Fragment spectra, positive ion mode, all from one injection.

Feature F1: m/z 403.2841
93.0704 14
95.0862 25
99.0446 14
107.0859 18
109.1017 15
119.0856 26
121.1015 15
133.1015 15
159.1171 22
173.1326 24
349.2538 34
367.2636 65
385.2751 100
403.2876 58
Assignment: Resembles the [M+H-H2O]+ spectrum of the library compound (CC(CCC(=O)O)C1CCC2C3CC(=O)C4CC(O)CCC4(C)C3CCC12C, m/z 373.2737); the precursor differs by +CH2O. That gives C25H39O4+. The formula is firmer than the structure. Elutes at 275 s.
Annotated peaks: 403.2876 C25H39O4+ precursor; 385.2751 C25H37O3+ (H2O lost); 367.2636 C25H35O2+ (2 H2O lost); 349.2538 C25H33O+ (3 H2O lost); 173.1326 C13H17+; 159.1171 C12H15+; 133.1015 C10H13+; 121.1015 C9H13+; 119.0856 C9H11+; 109.1017 C8H13+; 107.0859 C8H11+; 95.0862 C7H11+

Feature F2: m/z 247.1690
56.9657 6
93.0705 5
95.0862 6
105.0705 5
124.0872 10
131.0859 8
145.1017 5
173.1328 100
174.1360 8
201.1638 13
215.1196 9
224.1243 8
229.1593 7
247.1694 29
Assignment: Ion formula C16H23O2+; adduct and structure open. Elutes at 275 s.
Annotated peaks: 247.1694 C16H23O2+ precursor; 229.1593 C16H21O+ (H2O lost); 201.1638 C15H21+ (CH2O2 lost); 173.1328 C13H17+ (C3H6O2 lost); 145.1017 C11H13+ (C5H10O2 lost); 131.0859 C10H11+ (C6H12O2 lost); 105.0705 C8H9+ (C8H14O2 lost); 95.0862 C7H11+ (C9H12O2 lost); 93.0705 C7H9+ (C9H14O2 lost)

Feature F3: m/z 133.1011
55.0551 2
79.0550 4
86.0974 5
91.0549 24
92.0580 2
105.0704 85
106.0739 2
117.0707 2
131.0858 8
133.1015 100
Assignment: Ion formula C10H13+; adduct and structure open. Elutes at 275 s.
Annotated peaks: 133.1015 C10H13+ precursor; 105.0704 C8H9+ (C2H4 lost); 91.0549 C7H7+ (C3H6 lost); 79.0550 C6H7+ (C4H6 lost)

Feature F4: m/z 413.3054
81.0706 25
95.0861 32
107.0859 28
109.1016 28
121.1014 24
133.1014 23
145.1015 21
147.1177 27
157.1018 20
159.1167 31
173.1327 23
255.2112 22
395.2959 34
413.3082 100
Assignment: Ion formula C27H41O3+; adduct and structure open. Class: Steroids and steroid derivatives. Elutes at 276 s.
Annotated peaks: 413.3082 C27H41O3+ precursor; 395.2959 C27H39O2+ (H2O lost); 255.2112 C19H27+ (C8H14O3 lost); 173.1327 C13H17+; 159.1167 C12H15+; 157.1018 C12H13+; 147.1177 C11H15+; 145.1015 C11H13+; 133.1014 C10H13+; 121.1014 C9H13+; 109.1016 C8H13+; 107.0859 C8H11+; 95.0861 C7H11+; 81.0706 C6H9+

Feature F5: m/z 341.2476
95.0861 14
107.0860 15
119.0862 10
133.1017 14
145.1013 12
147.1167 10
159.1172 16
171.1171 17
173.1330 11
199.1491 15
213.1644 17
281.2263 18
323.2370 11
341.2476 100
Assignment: Ion formula C23H33O2+; adduct and structure open. Class: Steroids and steroid derivatives. Elutes at 277 s.
Annotated peaks: 341.2476 C23H33O2+ precursor; 323.2370 C23H31O+ (H2O lost); 281.2263 C21H29+ (C2H4O2 lost); 213.1644 C16H21+ (C7H12O2 lost); 199.1491 C15H19+ (C8H14O2 lost); 173.1330 C13H17+ (C10H16O2 lost); 171.1171 C13H15+ (C10H18O2 lost); 159.1172 C12H15+ (C11H18O2 lost); 147.1167 C11H15+ (C12H18O2 lost); 145.1013 C11H13+ (C12H20O2 lost); 133.1017 C10H13+; 119.0862 C9H11+; 107.0860 C8H11+; 95.0861 C7H11+

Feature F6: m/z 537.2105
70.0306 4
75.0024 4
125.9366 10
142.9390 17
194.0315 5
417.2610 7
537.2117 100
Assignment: No annotation. Elutes at 279 s.

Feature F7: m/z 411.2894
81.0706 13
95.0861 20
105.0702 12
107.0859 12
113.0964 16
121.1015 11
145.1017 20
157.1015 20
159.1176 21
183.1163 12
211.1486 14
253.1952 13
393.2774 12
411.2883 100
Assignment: C27H39O3+; most likely C27H42O5 as [M+H-2H2O]+. No structure assigned. Elutes at 279 s.
Annotated peaks: 411.2883 C27H39O3+ precursor; 253.1952 C19H25+ (C8H14O3 lost); 211.1486 C16H19+; 159.1176 C12H15+; 157.1015 C12H13+; 145.1017 C11H13+; 121.1015 C9H13+; 113.0964 C7H13O+; 107.0859 C8H11+; 105.0702 C8H9+; 95.0861 C7H11+; 81.0706 C6H9+

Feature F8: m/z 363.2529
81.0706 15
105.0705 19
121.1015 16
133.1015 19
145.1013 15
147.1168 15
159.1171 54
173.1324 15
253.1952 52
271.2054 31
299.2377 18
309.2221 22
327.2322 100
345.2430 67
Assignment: Level 3: related to the [M+H-H2O]+ ion of cholic acid, CC(CCC(=O)O)C1CCC2C3C(O)CC4CC(O)CCC4(C)C3CC(O)C12C, with -C2H4 (-28.0313 Da). Ion formula C22H35O4+. The link is tentative. Elutes at 280 s.
Annotated peaks: 345.2430 C22H33O3+ (H2O lost); 327.2322 C22H31O2+ (2 H2O lost); 309.2221 C22H29O+ (3 H2O lost); 173.1324 C13H17+ (C9H18O4 lost); 159.1171 C12H15+; 147.1168 C11H15+; 145.1013 C11H13+; 133.1015 C10H13+; 121.1015 C9H13+; 105.0705 C8H9+; 81.0706 C6H9+

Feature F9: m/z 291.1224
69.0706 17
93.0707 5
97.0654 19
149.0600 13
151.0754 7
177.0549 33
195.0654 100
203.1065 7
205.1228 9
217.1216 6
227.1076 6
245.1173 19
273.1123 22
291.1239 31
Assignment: C16H19O5+; most likely C16H18O5 as [M+H]+. No structure assigned. Elutes at 282 s.
Annotated peaks: 291.1239 C16H19O5+ precursor; 273.1123 C16H17O4+ (H2O lost); 245.1173 C15H17O3+ (CH2O2 lost); 227.1076 C15H15O2+ (CH2O2 + H2O lost); 205.1228 C13H17O2+ (C3H2O3 lost); 203.1065 C13H15O2+ (C3H4O3 lost); 195.0654 C10H11O4+ (C6H8O lost); 177.0549 C10H9O3+ (C6H10O2 lost); 151.0754 C9H11O2+ (C7H8O3 lost); 149.0600 C9H9O2+ (C7H10O3 lost); 97.0654 C6H9O+ (C10H10O4 lost); 93.0707 C7H9+ (C9H10O5 lost); 69.0706 C5H9+

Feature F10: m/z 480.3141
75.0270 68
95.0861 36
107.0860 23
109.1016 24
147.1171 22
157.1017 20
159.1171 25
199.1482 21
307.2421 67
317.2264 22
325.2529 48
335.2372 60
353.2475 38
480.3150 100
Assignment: Ion formula C27H46NO4S+; adduct and structure open. Class: Steroids and steroid derivatives. Elutes at 283 s.
Annotated peaks: 480.3150 C27H46NO4S+ precursor; 353.2475 C24H33O2+ (C3H13NO2S lost); 335.2372 C24H31O+ (C3H15NO3S lost); 325.2529 C23H33O+ (C4H13NO3S lost); 317.2264 C24H29+ (C3H17NO4S lost); 199.1482 C15H19+; 159.1171 C12H15+; 157.1017 C12H13+; 147.1171 C11H15+; 109.1016 C8H13+; 107.0860 C8H11+; 95.0861 C7H11+; 75.0270 C3H7S+

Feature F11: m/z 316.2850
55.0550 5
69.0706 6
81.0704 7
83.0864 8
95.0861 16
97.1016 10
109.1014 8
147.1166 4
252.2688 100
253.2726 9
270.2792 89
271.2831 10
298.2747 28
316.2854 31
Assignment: C18H38NO3+; most likely C18H37NO3 as [M+H]+. No structure assigned. Elutes at 285 s.
Ranked candidates for C18H37NO3 [M+H]+: 2-amino-3-hydroxyoctadecanoic acid, CCCCCCCCCCCCCCCC(O)C(N)C(=O)O (30%); 2-amino-18-hydroxyoctadecanoic acid, NC(CCCCCCCCCCCCCCCCO)C(=O)O (11%); 2-amino-12-hydroxyoctadecanoic acid, CCCCCCC(O)CCCCCCCCCC(N)C(=O)O (6%); none of these (53%)
Annotated peaks: 316.2854 C18H38NO3+ precursor; 298.2747 C18H36NO2+ (H2O lost); 270.2792 C17H36NO+ (CH2O2 lost); 252.2688 C17H34N+ (CH2O2 + H2O lost); 147.1166 C11H15+ (C7H23NO3 lost); 109.1014 C8H13+; 97.1016 C7H13+; 95.0861 C7H11+; 83.0864 C6H11+; 81.0704 C6H9+; 69.0706 C5H9+; 55.0550 C4H7+

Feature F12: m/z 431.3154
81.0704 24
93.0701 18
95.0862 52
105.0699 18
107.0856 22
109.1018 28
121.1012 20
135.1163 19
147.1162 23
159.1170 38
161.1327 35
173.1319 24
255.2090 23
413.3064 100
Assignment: Ion formula C27H43O4+; adduct and structure open. Class: Steroids and steroid derivatives. Elutes at 287 s.
Annotated peaks: 413.3064 C27H41O3+ (H2O lost); 161.1327 C12H17+; 159.1170 C12H15+; 135.1163 C10H15+; 121.1012 C9H13+; 109.1018 C8H13+; 107.0856 C8H11+; 105.0699 C8H9+; 95.0862 C7H11+; 93.0701 C7H9+; 81.0704 C6H9+

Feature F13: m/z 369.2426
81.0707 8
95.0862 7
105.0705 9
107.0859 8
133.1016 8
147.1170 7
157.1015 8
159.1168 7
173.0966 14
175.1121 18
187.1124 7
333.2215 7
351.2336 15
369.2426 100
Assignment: Ion formula C24H33O3+; adduct and structure open. Class: Steroids and steroid derivatives. Elutes at 289 s.
Annotated peaks: 369.2426 C24H33O3+ precursor; 351.2336 C24H31O2+ (H2O lost); 333.2215 C24H29O+ (2 H2O lost); 187.1124 C13H15O+ (C11H18O2 lost); 175.1121 C12H15O+ (C12H18O2 lost); 173.0966 C12H13O+ (C12H20O2 lost); 159.1168 C12H15+; 157.1015 C12H13+; 147.1170 C11H15+; 133.1016 C10H13+; 107.0859 C8H11+; 105.0705 C8H9+; 95.0862 C7H11+; 81.0707 C6H9+

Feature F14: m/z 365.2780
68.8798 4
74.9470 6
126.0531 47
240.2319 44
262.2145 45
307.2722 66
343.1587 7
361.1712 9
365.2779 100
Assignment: [M+Na]+ of C19H38N2O3: Lauramidopropyl betaine, CCCCCCCCCCCC(=O)NCCC[N+](C)(C)CC(=O)[O-], or an isomer much like it. Elutes at 295 s.
Ranked candidates for C19H38N2O3 [M+Na]+: Lauramidopropyl betaine, CCCCCCCCCCCC(=O)NCCC[N+](C)(C)CC(=O)[O-] (93%); none of these (7%)
Annotated peaks: 365.2779 C19H38N2NaO3+ precursor; 307.2722 C17H36N2NaO+ (C2H2O2 lost); 262.2145 C15H29NNaO+ (C4H9NO2 lost); 240.2319 C15H30NO+ (C4H8NNaO2 lost); 126.0531 C4H9NNaO2+

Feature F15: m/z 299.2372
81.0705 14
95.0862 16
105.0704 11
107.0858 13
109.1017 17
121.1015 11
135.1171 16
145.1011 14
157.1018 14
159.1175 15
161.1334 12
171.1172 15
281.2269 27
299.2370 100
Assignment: Ion formula C21H31O+; adduct and structure open. Elutes at 296 s.
Annotated peaks: 299.2370 C21H31O+ precursor; 281.2269 C21H29+ (H2O lost); 171.1172 C13H15+ (C8H16O lost); 161.1334 C12H17+ (C9H14O lost); 159.1175 C12H15+ (C9H16O lost); 157.1018 C12H13+ (C9H18O lost); 145.1011 C11H13+ (C10H18O lost); 135.1171 C10H15+ (C11H16O lost); 121.1015 C9H13+ (C12H18O lost); 109.1017 C8H13+ (C13H18O lost); 107.0858 C8H11+ (C13H20O lost); 105.0704 C8H9+ (C13H22O lost); 95.0862 C7H11+; 81.0705 C6H9+

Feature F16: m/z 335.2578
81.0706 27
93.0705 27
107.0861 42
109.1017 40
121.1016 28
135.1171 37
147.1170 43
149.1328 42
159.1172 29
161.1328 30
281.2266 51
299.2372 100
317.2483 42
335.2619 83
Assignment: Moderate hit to 11-Keto-pregnanediol, CC(O)C1CCC2C3CCC4CC(O)CCC4(C)C3C(=O)CC12C; C21H34O3 as [M+H]+. The formula is firmer than the structure. Belongs to Lipids and lipid-like molecules / Steroids and steroid derivatives. Elutes at 297 s.
Annotated peaks: 335.2619 C21H35O3+ precursor; 317.2483 C21H33O2+ (H2O lost); 299.2372 C21H31O+ (2 H2O lost); 281.2266 C21H29+ (3 H2O lost); 161.1328 C12H17+ (C9H18O3 lost); 159.1172 C12H15+ (C9H20O3 lost); 149.1328 C11H17+ (C10H18O3 lost); 147.1170 C11H15+ (C10H20O3 lost); 135.1171 C10H15+; 121.1016 C9H13+; 109.1017 C8H13+; 107.0861 C8H11+

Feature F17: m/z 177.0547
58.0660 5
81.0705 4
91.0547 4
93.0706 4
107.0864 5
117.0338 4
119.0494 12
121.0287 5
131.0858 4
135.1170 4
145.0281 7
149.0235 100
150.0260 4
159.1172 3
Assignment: Ion formula C10H9O3+; adduct and structure open. Elutes at 298 s.
Ranked candidates for C10H10O4 [M+H-H2O]+: Monoethyl phthalate, CCOC(=O)c1ccccc1C(=O)O (19%); none of these (81%)
Annotated peaks: 149.0235 C8H5O3+ (C2H4 lost); 145.0281 C9H5O2+ (CH4O lost); 121.0287 C7H5O2+ (C3H4O lost); 119.0494 C8H7O+ (C2H2O2 lost); 117.0338 C8H5O+ (C2H4O2 lost); 93.0706 C7H9+ (C3O3 lost)

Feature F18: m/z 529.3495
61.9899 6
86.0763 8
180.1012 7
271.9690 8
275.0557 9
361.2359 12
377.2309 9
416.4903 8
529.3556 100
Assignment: No confident match or formula. Elutes at 299 s.

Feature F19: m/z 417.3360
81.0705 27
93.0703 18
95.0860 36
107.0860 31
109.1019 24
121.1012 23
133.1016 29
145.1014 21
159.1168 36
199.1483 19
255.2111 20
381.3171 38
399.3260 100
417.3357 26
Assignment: Ion formula C27H45O3+; adduct and structure open. Class: Steroids and steroid derivatives. Elutes at 303 s.
Annotated peaks: 417.3357 C27H45O3+ precursor; 399.3260 C27H43O2+ (H2O lost); 381.3171 C27H41O+ (2 H2O lost); 255.2111 C19H27+ (C8H18O3 lost); 199.1483 C15H19+; 159.1168 C12H15+; 145.1014 C11H13+; 133.1016 C10H13+; 121.1012 C9H13+; 109.1019 C8H13+; 107.0860 C8H11+; 95.0860 C7H11+; 93.0703 C7H9+; 81.0705 C6H9+

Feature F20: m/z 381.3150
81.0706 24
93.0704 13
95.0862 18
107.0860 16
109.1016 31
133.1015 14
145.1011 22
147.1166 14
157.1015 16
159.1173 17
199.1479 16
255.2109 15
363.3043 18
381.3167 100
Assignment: Ion formula C27H41O+; adduct and structure open. Class: Steroids and steroid derivatives. Elutes at 303 s.
Annotated peaks: 381.3167 C27H41O+ precursor; 363.3043 C27H39+ (H2O lost); 255.2109 C19H27+ (C8H14O lost); 199.1479 C15H19+ (C12H22O lost); 159.1173 C12H15+; 157.1015 C12H13+; 147.1166 C11H15+; 145.1011 C11H13+; 133.1015 C10H13+; 109.1016 C8H13+; 107.0860 C8H11+; 95.0862 C7H11+; 93.0704 C7H9+; 81.0706 C6H9+

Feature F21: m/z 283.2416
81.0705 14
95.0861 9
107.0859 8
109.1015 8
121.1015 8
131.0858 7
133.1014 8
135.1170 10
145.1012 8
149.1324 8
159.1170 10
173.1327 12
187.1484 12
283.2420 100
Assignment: Ion formula C21H31+; adduct and structure open. Elutes at 304 s.
Ranked candidates for C21H34O2 [M+H-2H2O]+: C=CC1CCC2C3C(O)CC4CC(O)CCC4(C)C3CCC12C (23%); C=CC1CCC2C3CCC4CC(O)CCC4(C)C3CC(O)C12C (10%); C=CC1CCC2(O)C3CCC4CC(O)CCC4(C)C3CCC12C (4%); none of these (63%)
Annotated peaks: 283.2420 C21H31+ precursor; 187.1484 C14H19+ (C7H12 lost); 173.1327 C13H17+ (C8H14 lost); 159.1170 C12H15+ (C9H16 lost); 149.1324 C11H17+ (C10H14 lost); 145.1012 C11H13+ (C10H18 lost); 135.1170 C10H15+ (C11H16 lost); 133.1014 C10H13+ (C11H18 lost); 131.0858 C10H11+ (C11H20 lost); 121.1015 C9H13+ (C12H18 lost); 109.1015 C8H13+ (C13H18 lost); 107.0859 C8H11+ (C13H20 lost); 95.0861 C7H11+ (C14H20 lost); 81.0705 C6H9+

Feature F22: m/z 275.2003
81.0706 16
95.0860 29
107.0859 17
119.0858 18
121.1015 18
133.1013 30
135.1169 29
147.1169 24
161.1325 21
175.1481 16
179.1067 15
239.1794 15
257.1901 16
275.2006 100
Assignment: Ion formula C18H27O2+; adduct and structure open. Elutes at 306 s.
Annotated peaks: 275.2006 C18H27O2+ precursor; 257.1901 C18H25O+ (H2O lost); 239.1794 C18H23+ (2 H2O lost); 179.1067 C11H15O2+ (C7H12 lost); 175.1481 C13H19+ (C5H8O2 lost); 161.1325 C12H17+ (C6H10O2 lost); 147.1169 C11H15+ (C7H12O2 lost); 135.1169 C10H15+ (C8H12O2 lost); 133.1013 C10H13+ (C8H14O2 lost); 121.1015 C9H13+ (C9H14O2 lost); 119.0858 C9H11+ (C9H16O2 lost); 107.0859 C8H11+ (C10H16O2 lost); 95.0860 C7H11+ (C11H16O2 lost); 81.0706 C6H9+ (C12H18O2 lost)

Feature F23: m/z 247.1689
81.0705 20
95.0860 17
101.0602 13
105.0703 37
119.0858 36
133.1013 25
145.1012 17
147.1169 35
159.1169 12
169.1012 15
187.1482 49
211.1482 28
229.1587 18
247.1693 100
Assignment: Ion formula C16H23O2+; adduct and structure open. Elutes at 307 s.
Annotated peaks: 247.1693 C16H23O2+ precursor; 229.1587 C16H21O+ (H2O lost); 211.1482 C16H19+ (2 H2O lost); 187.1482 C14H19+ (C2H4O2 lost); 169.1012 C13H13+ (C3H10O2 lost); 159.1169 C12H15+ (C4H8O2 lost); 147.1169 C11H15+ (C5H8O2 lost); 145.1012 C11H13+ (C5H10O2 lost); 133.1013 C10H13+ (C6H10O2 lost); 119.0858 C9H11+ (C7H12O2 lost); 105.0703 C8H9+ (C8H14O2 lost); 101.0602 C5H9O2+ (C11H14 lost); 95.0860 C7H11+ (C9H12O2 lost); 81.0705 C6H9+ (C10H14O2 lost)

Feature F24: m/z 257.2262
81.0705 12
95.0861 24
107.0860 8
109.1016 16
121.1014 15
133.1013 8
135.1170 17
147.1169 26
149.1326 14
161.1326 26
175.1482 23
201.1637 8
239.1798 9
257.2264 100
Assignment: Ion formula C19H29+; adduct and structure open. Class: Steroids and steroid derivatives. Elutes at 307 s.
Ranked candidates: Androstane-3,17-diol, CC12CCC3C(CCC4CC(O)CCC43C)C1CCC2O as [M+H-2H2O]+ (17%); CC12CCCC1C1CC=C3CC(O)CCC3(C)C1CC2 as [M+H-H2O]+ (9%); CC12CCCC=C1CCC1C2CCC2(C)C(O)CCC12 as [M+H-H2O]+ (9%); none of these (65%)
Annotated peaks: 257.2264 C19H29+ precursor; 201.1637 C15H21+ (C4H8 lost); 175.1482 C13H19+ (C6H10 lost); 161.1326 C12H17+ (C7H12 lost); 149.1326 C11H17+ (C8H12 lost); 147.1169 C11H15+ (C8H14 lost); 135.1170 C10H15+ (C9H14 lost); 133.1013 C10H13+ (C9H16 lost); 121.1014 C9H13+ (C10H16 lost); 109.1016 C8H13+ (C11H16 lost); 107.0860 C8H11+ (C11H18 lost); 95.0861 C7H11+ (C12H18 lost); 81.0705 C6H9+ (C13H20 lost)

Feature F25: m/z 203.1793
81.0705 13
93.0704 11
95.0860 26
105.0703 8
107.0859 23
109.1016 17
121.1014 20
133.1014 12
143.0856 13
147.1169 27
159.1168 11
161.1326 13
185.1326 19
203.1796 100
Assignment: Ion formula C15H23+; adduct and structure open. Elutes at 308 s.
Annotated peaks: 203.1796 C15H23+ precursor; 161.1326 C12H17+ (C3H6 lost); 159.1168 C12H15+ (C3H8 lost); 147.1169 C11H15+ (C4H8 lost); 133.1014 C10H13+ (C5H10 lost); 121.1014 C9H13+ (C6H10 lost); 109.1016 C8H13+ (C7H10 lost); 107.0859 C8H11+ (C7H12 lost); 105.0703 C8H9+ (C7H14 lost); 95.0860 C7H11+ (C8H12 lost); 93.0704 C7H9+ (C8H14 lost); 81.0705 C6H9+ (C9H14 lost)

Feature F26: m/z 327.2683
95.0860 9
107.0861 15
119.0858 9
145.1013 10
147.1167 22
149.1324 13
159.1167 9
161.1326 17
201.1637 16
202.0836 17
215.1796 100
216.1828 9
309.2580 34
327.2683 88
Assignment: Ion formula C23H35O+; adduct and structure open. Class: Steroids and steroid derivatives. Elutes at 309 s.
Annotated peaks: 327.2683 C23H35O+ precursor; 309.2580 C23H33+ (H2O lost); 215.1796 C16H23+ (C7H12O lost); 201.1637 C15H21+ (C8H14O lost); 161.1326 C12H17+ (C11H18O lost); 159.1167 C12H15+ (C11H20O lost); 149.1324 C11H17+ (C12H18O lost); 147.1167 C11H15+ (C12H20O lost); 145.1013 C11H13+ (C12H22O lost); 119.0858 C9H11+; 107.0861 C8H11+; 95.0860 C7H11+

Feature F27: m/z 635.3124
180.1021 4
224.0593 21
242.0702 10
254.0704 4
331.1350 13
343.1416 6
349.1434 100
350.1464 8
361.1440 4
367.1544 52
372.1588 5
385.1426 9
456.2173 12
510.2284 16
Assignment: No confident match or formula. Elutes at 310 s.

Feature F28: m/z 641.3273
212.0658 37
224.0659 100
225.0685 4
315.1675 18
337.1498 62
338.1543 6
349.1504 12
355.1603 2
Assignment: Unknown. Elutes at 310 s.

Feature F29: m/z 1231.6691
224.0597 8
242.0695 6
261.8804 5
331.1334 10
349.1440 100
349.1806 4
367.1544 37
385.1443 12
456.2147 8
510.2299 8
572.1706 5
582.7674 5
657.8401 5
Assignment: Unknown. Elutes at 310 s.

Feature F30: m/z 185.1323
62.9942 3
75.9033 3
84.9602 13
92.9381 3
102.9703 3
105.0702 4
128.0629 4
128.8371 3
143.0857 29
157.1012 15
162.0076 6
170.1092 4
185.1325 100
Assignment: Ion formula C14H17+; adduct and structure open. Elutes at 311 s.
Annotated peaks: 185.1325 C14H17+ precursor; 170.1092 C13H14+•; 157.1012 C12H13+ (C2H4 lost); 143.0857 C11H11+ (C3H6 lost); 128.0629 C10H8+•; 105.0702 C8H9+ (C6H8 lost)

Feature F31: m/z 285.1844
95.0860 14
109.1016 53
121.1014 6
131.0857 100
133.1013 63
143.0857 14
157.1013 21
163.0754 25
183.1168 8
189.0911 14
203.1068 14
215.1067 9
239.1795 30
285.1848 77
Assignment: Ion formula C19H25O2+; adduct and structure open. Elutes at 312 s.
Annotated peaks: 285.1848 C19H25O2+ precursor; 239.1795 C18H23+ (CH2O2 lost); 215.1067 C14H15O2+ (C5H10 lost); 203.1068 C13H15O2+ (C6H10 lost); 189.0911 C12H13O2+ (C7H12 lost); 183.1168 C14H15+ (C5H10O2 lost); 163.0754 C10H11O2+ (C9H14 lost); 157.1013 C12H13+ (C7H12O2 lost); 143.0857 C11H11+ (C8H14O2 lost); 133.1013 C10H13+ (C9H12O2 lost); 131.0857 C10H11+ (C9H14O2 lost); 121.1014 C9H13+ (C10H12O2 lost); 109.1016 C8H13+ (C11H12O2 lost); 95.0860 C7H11+ (C12H14O2 lost)

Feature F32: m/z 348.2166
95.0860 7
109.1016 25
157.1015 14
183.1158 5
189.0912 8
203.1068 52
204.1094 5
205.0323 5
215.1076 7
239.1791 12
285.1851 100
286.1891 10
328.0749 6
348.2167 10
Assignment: C20H30NO4+; most likely C20H26O4 as [M+NH4]+. No structure assigned. Class: Prenol lipids. Elutes at 312 s.
Ranked candidates for C20H26O4 [M+NH4]+: CC(C(=O)O)c1ccc2c(c1)CCC1C(C)(C(=O)O)CCCC21C (36%); none of these (64%)
Annotated peaks: 348.2167 C20H30NO4+ precursor; 285.1851 C19H25O2+ (CH5NO2 lost); 215.1076 C14H15O2+ (C6H15NO2 lost); 203.1068 C13H15O2+ (C7H15NO2 lost); 189.0912 C12H13O2+ (C8H17NO2 lost); 157.1015 C12H13+ (C8H17NO4 lost); 109.1016 C8H13+; 95.0860 C7H11+

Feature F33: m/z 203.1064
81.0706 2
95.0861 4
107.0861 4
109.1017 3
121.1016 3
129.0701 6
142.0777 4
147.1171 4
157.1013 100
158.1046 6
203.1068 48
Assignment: Ion formula C13H15O2+; adduct and structure open. Elutes at 313 s.
Annotated peaks: 203.1068 C13H15O2+ precursor; 157.1013 C12H13+ (CH2O2 lost); 129.0701 C10H9+ (C3H6O2 lost)

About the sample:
Organism: Rattus norvegicus
Mass spectrometer: Q Exactive
Sleep: sleep deprivation
Latitude and longitude as deposited: 42.06 N, 87.67 W
Extract: methanol-water methanol-water (1:1)
Treatment: prebiotic diet (GOS and polydextrose)
Strain: Sprague Dawley
Material: feces
Time: time point 3
Method: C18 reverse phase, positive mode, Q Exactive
Title: ONR Primary - Stool and Plasma
Accession: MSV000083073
